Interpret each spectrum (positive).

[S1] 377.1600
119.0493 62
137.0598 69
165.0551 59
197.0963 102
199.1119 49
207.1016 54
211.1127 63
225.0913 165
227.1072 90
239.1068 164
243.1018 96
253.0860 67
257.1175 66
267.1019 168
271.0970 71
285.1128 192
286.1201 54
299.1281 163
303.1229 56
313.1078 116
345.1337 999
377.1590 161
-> Ion formula C20H25O7+; adduct and structure open. Confidence 0.98. Retention 9.2 min.
Peaks: 119.0493 C8H7O+ | 137.0598 C8H9O2+ | 165.0551 C9H9O3+ | 197.0963 C14H13O+ loss of C6H12O6 | 199.1119 C14H15O+ loss of C6H10O6 | 207.1016 C12H15O3+ loss of C8H10O4 | 211.1127 C15H15O+ loss of C5H10O6 | 225.0913 C15H13O2+ loss of C5H12O5 | 227.1072 C15H15O2+ loss of C5H10O5 | 239.1068 C16H15O2+ loss of C4H10O5 | 243.1018 C15H15O3+ loss of C5H10O4 | 257.1175 C16H17O3+ loss of C4H8O4 | 267.1019 C17H15O3+ loss of C3H10O4 | 271.0970 C16H15O4+ loss of C4H10O3 | 285.1128 C17H17O4+ loss of C3H8O3 | 299.1281 C18H19O4+ loss of C2H6O3 | 303.1229 C17H19O5+ loss of C3H6O2 | 313.1078 C18H17O5+ loss of C2H8O2 | 345.1337 C19H21O6+ loss of CH4O | 377.1590 C20H25O7+ precursor

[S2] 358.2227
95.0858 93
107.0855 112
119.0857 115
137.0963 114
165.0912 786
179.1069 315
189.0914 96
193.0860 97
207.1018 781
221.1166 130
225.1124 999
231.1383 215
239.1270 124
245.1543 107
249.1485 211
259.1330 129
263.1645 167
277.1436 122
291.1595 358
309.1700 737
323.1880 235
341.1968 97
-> C18H32NO6+; most likely C18H28O6 as [M+NH4]+. No structure assigned. Confidence 0.96. Retention 9.2 min.
Peaks: 95.0858 C7H11+ | 107.0855 C8H11+ | 119.0857 C9H11+ | 137.0963 C9H13O+ | 165.0912 C10H13O2+ loss of C8H19NO4 | 179.1069 C11H15O2+ loss of C7H17NO4 | 189.0914 C12H13O2+ loss of C6H19NO4 | 193.0860 C11H13O3+ loss of C7H19NO3 | 225.1124 C12H17O4+ loss of C6H15NO2 | 231.1383 C15H19O2+ loss of C3H13NO4 | 239.1270 C13H19O4+ loss of C5H13NO2 | 245.1543 C16H21O2+ loss of C2H11NO4 | 249.1485 C15H21O3+ loss of C3H11NO3 | 259.1330 C16H19O3+ loss of C2H13NO3 | 263.1645 C16H23O3+ loss of C2H9NO3 | 277.1436 C16H21O4+ loss of C2H11NO2 | 291.1595 C17H23O4+ loss of CH9NO2 | 309.1700 C17H25O5+ loss of CH7NO | 341.1968 C18H29O6+ loss of NH3

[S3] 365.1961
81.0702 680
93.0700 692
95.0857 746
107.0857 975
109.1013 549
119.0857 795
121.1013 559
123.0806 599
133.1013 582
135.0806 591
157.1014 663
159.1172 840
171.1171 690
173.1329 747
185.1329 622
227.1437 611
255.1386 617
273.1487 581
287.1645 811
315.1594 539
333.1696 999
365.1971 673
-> Ion formula C20H29O6+; adduct and structure open. Confidence 1.00. Retention 9.3 min.
Peaks: 81.0702 C6H9+ | 93.0700 C7H9+ | 95.0857 C7H11+ | 107.0857 C8H11+ | 109.1013 C8H13+ | 119.0857 C9H11+ | 121.1013 C9H13+ | 123.0806 C8H11O+ | 133.1013 C10H13+ | 135.0806 C9H11O+ | 157.1014 C12H13+ | 159.1172 C12H15+ | 171.1171 C13H15+ loss of C7H14O6 | 173.1329 C13H17+ loss of C7H12O6 | 185.1329 C14H17+ loss of C6H12O6 | 227.1437 C16H19O+ loss of C4H10O5 | 255.1386 C17H19O2+ loss of C3H10O4 | 273.1487 C17H21O3+ loss of C3H8O3 | 287.1645 C18H23O3+ loss of C2H6O3 | 315.1594 C19H23O4+ loss of CH6O2 | 333.1696 C19H25O5+ loss of CH4O | 365.1971 C20H29O6+ precursor

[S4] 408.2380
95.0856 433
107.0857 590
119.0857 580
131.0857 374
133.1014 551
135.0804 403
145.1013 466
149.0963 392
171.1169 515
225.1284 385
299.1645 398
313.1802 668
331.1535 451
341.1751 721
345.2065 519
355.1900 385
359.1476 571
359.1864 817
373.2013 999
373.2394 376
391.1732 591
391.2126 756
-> C22H34NO6+; most likely C22H30O6 as [M+NH4]+. No structure assigned. Confidence 0.96. Retention 9.3 min.
Peaks: 95.0856 C7H11+ | 107.0857 C8H11+ | 119.0857 C9H11+ | 131.0857 C10H11+ | 133.1014 C10H13+ | 135.0804 C9H11O+ | 145.1013 C11H13+ | 149.0963 C10H13O+ | 171.1169 C13H15+ | 299.1645 C19H23O3+ loss of C3H11NO3 | 313.1802 C20H25O3+ loss of C2H9NO3 | 331.1535 C19H23O5+ loss of C3H11NO | 341.1751 C21H25O4+ loss of CH9NO2 | 345.2065 C21H29O4+ loss of CH5NO2 | 355.1900 C22H27O4+ loss of 2 H2O + NH3 | 359.1864 C21H27O5+ loss of CH7NO | 373.2013 C22H29O5+ loss of H2O + NH3 | 391.2126 C22H31O6+ loss of NH3

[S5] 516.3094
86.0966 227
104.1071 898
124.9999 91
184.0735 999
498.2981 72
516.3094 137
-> Level 3: LPC 18:4 | C26H46NO7P | [M+H]+. Retention 9.3 min.
Peaks: 86.0966 C5H12N+ | 104.1071 C5H14NO+ | 124.9999 C2H6O4P+ | 184.0735 C5H15NO4P+ | 498.2981 C26H45NO6P+ loss of H2O | 516.3094 C26H47NO7P+ precursor

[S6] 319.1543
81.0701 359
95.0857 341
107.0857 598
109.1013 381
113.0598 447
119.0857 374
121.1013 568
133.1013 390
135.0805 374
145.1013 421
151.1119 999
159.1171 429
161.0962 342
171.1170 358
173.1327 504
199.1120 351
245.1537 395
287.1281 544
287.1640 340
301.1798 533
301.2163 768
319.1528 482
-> Ion formula C18H23O5+; adduct and structure open. Possibly formed in the source. Confidence 0.90. Retention 9.3 min.
Peaks: 81.0701 C6H9+ | 95.0857 C7H11+ | 107.0857 C8H11+ | 109.1013 C8H13+ | 113.0598 C6H9O2+ | 119.0857 C9H11+ | 121.1013 C9H13+ loss of C9H10O5 | 133.1013 C10H13+ loss of C8H10O5 | 135.0805 C9H11O+ loss of C9H12O4 | 145.1013 C11H13+ loss of C7H10O5 | 151.1119 C10H15O+ loss of C8H8O4 | 159.1171 C12H15+ loss of C6H8O5 | 161.0962 C11H13O+ loss of C7H10O4 | 171.1170 C13H15+ loss of C5H8O5 | 173.1327 C13H17+ loss of C5H6O5 | 199.1120 C14H15O+ loss of C4H8O4 | 245.1537 C16H21O2+ loss of C2H2O3 | 287.1281 C17H19O4+ loss of CH4O | 319.1528 C18H23O5+ precursor

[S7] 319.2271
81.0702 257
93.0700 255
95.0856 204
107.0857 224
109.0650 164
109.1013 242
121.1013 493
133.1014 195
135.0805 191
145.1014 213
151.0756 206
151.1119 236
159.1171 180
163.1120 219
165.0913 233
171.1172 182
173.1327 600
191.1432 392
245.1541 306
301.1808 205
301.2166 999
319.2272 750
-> Ion formula C20H31O3+; adduct and structure open. Confidence 1.00. Retention 9.3 min.
Peaks: 81.0702 C6H9+ | 93.0700 C7H9+ | 95.0856 C7H11+ | 107.0857 C8H11+ | 109.0650 C7H9O+ | 109.1013 C8H13+ | 121.1013 C9H13+ loss of C11H18O3 | 133.1014 C10H13+ loss of C10H18O3 | 135.0805 C9H11O+ loss of C11H20O2 | 145.1014 C11H13+ loss of C9H18O3 | 151.0756 C9H11O2+ loss of C11H20O | 151.1119 C10H15O+ loss of C10H16O2 | 159.1171 C12H15+ loss of C8H16O3 | 163.1120 C11H15O+ loss of C9H16O2 | 165.0913 C10H13O2+ loss of C10H18O | 171.1172 C13H15+ loss of C7H16O3 | 173.1327 C13H17+ loss of C7H14O3 | 191.1432 C13H19O+ loss of C7H12O2 | 245.1541 C16H21O2+ loss of C4H10O | 301.2166 C20H29O2+ loss of H2O | 319.2272 C20H31O3+ precursor

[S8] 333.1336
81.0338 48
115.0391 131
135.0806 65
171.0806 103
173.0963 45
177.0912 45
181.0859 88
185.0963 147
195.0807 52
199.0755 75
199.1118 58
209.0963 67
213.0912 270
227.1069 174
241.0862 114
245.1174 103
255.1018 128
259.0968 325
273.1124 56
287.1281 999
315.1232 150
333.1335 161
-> Ion formula C18H21O6+; adduct and structure open. Confidence 1.00. Retention 9.4 min.
Peaks: 81.0338 C5H5O+ | 115.0391 C5H7O3+ | 135.0806 C9H11O+ loss of C9H10O5 | 171.0806 C12H11O+ loss of C6H10O5 | 173.0963 C12H13O+ loss of C6H8O5 | 177.0912 C11H13O2+ loss of C7H8O4 | 181.0859 C10H13O3+ loss of C8H8O3 | 185.0963 C13H13O+ loss of C5H8O5 | 195.0807 C14H11O+ loss of C4H10O5 | 199.0755 C13H11O2+ loss of C5H10O4 | 199.1118 C14H15O+ loss of C4H6O5 | 209.0963 C15H13O+ loss of C3H8O5 | 213.0912 C14H13O2+ loss of C4H8O4 | 227.1069 C15H15O2+ loss of C3H6O4 | 241.0862 C15H13O3+ loss of C3H8O3 | 245.1174 C15H17O3+ loss of C3H4O3 | 255.1018 C16H15O3+ loss of C2H6O3 | 259.0968 C15H15O4+ loss of C3H6O2 | 273.1124 C16H17O4+ loss of C2H4O2 | 287.1281 C17H19O4+ loss of CH2O2 | 315.1232 C18H19O5+ loss of H2O | 333.1335 C18H21O6+ precursor

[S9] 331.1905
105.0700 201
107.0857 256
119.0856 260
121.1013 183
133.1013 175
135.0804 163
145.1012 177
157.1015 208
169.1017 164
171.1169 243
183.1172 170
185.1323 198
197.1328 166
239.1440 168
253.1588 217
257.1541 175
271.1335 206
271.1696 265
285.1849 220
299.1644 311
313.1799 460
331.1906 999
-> Ion formula C20H27O4+; adduct and structure open. Confidence 1.00. Retention 9.4 min.
Peaks: 105.0700 C8H9+ | 107.0857 C8H11+ | 119.0856 C9H11+ | 121.1013 C9H13+ | 133.1013 C10H13+ loss of C10H14O4 | 135.0804 C9H11O+ loss of C11H16O3 | 145.1012 C11H13+ loss of C9H14O4 | 157.1015 C12H13+ loss of C8H14O4 | 169.1017 C13H13+ loss of C7H14O4 | 171.1169 C13H15+ loss of C7H12O4 | 183.1172 C14H15+ loss of C6H12O4 | 185.1323 C14H17+ loss of C6H10O4 | 197.1328 C15H17+ loss of C5H10O4 | 239.1440 C17H19O+ loss of C3H8O3 | 253.1588 C18H21O+ loss of C2H6O3 | 257.1541 C17H21O2+ loss of C3H6O2 | 271.1335 C17H19O3+ loss of C3H8O | 271.1696 C18H23O2+ loss of C2H4O2 | 285.1849 C19H25O2+ loss of CH2O2 | 299.1644 C19H23O3+ loss of CH4O | 313.1799 C20H25O3+ loss of H2O | 331.1906 C20H27O4+ precursor

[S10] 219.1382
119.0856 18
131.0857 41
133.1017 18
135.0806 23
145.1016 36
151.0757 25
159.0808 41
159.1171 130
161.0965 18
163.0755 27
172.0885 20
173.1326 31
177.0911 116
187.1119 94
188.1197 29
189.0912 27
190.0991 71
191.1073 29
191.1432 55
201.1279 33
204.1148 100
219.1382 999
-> Ion formula C14H19O2+; adduct and structure open. Confidence 1.00. Retention 9.4 min.
Peaks: 119.0856 C9H11+ loss of C5H8O2 | 131.0857 C10H11+ loss of C4H8O2 | 133.1017 C10H13+ loss of C4H6O2 | 135.0806 C9H11O+ loss of C5H8O | 145.1016 C11H13+ loss of C3H6O2 | 151.0757 C9H11O2+ loss of C5H8 | 159.0808 C11H11O+ loss of C3H8O | 159.1171 C12H15+ loss of C2H4O2 | 161.0965 C11H13O+ loss of C3H6O | 163.0755 C10H11O2+ loss of C4H8 | 172.0885 C12H12O+• | 173.1326 C13H17+ loss of CH2O2 | 177.0911 C11H13O2+ loss of C3H6 | 187.1119 C13H15O+ loss of CH4O | 188.1197 C13H16O+• | 189.0912 C12H13O2+ loss of C2H6 | 190.0991 C12H14O2+• | 191.1073 C12H15O2+ loss of C2H4 | 191.1432 C13H19O+ loss of CO | 201.1279 C14H17O+ loss of H2O | 204.1148 C13H16O2+• | 219.1382 C14H19O2+ precursor

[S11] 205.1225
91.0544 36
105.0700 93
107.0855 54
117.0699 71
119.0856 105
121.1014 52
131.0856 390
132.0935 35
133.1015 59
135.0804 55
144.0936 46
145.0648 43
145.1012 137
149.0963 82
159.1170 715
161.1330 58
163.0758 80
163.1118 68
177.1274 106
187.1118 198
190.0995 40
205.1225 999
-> Ion formula C13H17O2+; adduct and structure open. Confidence 1.00. Retention 9.4 min.
Peaks: 91.0544 C7H7+ loss of C6H10O2 | 105.0700 C8H9+ loss of C5H8O2 | 107.0855 C8H11+ loss of C5H6O2 | 117.0699 C9H9+ loss of C4H8O2 | 119.0856 C9H11+ loss of C4H6O2 | 121.1014 C9H13+ loss of C4H4O2 | 131.0856 C10H11+ loss of C3H6O2 | 133.1015 C10H13+ loss of C3H4O2 | 135.0804 C9H11O+ loss of C4H6O | 145.0648 C10H9O+ loss of C3H8O | 145.1012 C11H13+ loss of C2H4O2 | 149.0963 C10H13O+ loss of C3H4O | 159.1170 C12H15+ loss of CH2O2 | 161.1330 C12H17+ loss of CO2 | 163.0758 C10H11O2+ loss of C3H6 | 163.1118 C11H15O+ loss of C2H2O | 177.1274 C12H17O+ loss of CO | 187.1118 C13H15O+ loss of H2O | 205.1225 C13H17O2+ precursor

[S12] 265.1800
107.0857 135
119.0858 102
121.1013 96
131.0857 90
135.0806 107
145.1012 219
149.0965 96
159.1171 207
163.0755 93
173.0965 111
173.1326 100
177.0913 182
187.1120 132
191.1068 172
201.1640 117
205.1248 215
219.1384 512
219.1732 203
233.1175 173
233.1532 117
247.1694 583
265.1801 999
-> Ion formula C16H25O3+; adduct and structure open. Confidence 0.99. Retention 9.4 min.
Peaks: 107.0857 C8H11+ loss of C8H14O3 | 119.0858 C9H11+ loss of C7H14O3 | 121.1013 C9H13+ loss of C7H12O3 | 131.0857 C10H11+ loss of C6H14O3 | 135.0806 C9H11O+ loss of C7H14O2 | 145.1012 C11H13+ loss of C5H12O3 | 149.0965 C10H13O+ loss of C6H12O2 | 159.1171 C12H15+ loss of C4H10O3 | 163.0755 C10H11O2+ loss of C6H14O | 173.1326 C13H17+ loss of C3H8O3 | 177.0913 C11H13O2+ loss of C5H12O | 187.1120 C13H15O+ loss of C3H10O2 | 191.1068 C12H15O2+ loss of C4H10O | 201.1640 C15H21+ loss of CH2O2 + H2O | 219.1384 C14H19O2+ loss of C2H6O | 233.1532 C15H21O2+ loss of CH4O | 247.1694 C16H23O2+ loss of H2O | 265.1801 C16H25O3+ precursor

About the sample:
Source given for the study: Ocean Environmental Samples
Instrument: Q Exactive
Study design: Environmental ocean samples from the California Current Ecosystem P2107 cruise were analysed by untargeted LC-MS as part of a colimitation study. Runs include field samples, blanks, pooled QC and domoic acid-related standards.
Method: Q Exactive
Project: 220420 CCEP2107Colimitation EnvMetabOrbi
Keywords: Ocean
